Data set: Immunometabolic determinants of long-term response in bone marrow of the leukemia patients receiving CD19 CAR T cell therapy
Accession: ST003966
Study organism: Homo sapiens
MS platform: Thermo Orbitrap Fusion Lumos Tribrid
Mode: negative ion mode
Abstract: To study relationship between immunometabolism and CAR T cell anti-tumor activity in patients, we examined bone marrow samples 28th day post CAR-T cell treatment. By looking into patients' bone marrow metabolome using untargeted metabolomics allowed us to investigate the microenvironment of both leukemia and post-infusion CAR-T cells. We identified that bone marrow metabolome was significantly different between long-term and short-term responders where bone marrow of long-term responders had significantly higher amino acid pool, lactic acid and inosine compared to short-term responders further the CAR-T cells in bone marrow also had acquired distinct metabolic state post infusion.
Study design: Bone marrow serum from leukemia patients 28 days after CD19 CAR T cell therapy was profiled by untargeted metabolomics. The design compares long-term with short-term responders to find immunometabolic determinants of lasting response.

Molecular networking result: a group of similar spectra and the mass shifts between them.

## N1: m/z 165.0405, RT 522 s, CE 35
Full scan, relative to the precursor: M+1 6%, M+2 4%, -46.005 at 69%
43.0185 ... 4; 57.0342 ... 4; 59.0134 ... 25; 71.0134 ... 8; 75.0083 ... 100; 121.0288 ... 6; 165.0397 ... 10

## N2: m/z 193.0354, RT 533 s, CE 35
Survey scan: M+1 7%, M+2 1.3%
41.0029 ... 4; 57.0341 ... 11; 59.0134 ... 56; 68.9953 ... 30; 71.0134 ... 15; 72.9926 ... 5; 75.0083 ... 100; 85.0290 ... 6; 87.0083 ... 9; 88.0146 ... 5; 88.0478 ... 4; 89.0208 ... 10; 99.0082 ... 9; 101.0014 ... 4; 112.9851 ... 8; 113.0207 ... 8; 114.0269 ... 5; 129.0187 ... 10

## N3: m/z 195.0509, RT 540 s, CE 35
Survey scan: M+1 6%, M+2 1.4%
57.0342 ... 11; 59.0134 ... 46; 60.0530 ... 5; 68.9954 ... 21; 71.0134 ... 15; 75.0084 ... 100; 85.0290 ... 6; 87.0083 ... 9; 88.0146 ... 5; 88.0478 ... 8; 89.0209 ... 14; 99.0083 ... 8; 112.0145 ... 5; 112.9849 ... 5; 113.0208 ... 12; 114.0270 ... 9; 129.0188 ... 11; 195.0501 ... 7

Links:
N3 - N2: 2.0155 (+H2)
N3 - N1: 30.0104 (+CH2O)

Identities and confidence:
N3: Diagnostic: 59.0134 acetate or sugar cross-ring ion. Tentative: Gluconic acid (C6H12O7, [M-H]-), O=C(O)C(O)C(O)C(O)C(O)CO, or a close isomer.
N2: The ion is C6H9O7-.
N1: The ion is C5H9O6-. Likely class: Organooxygen compounds.
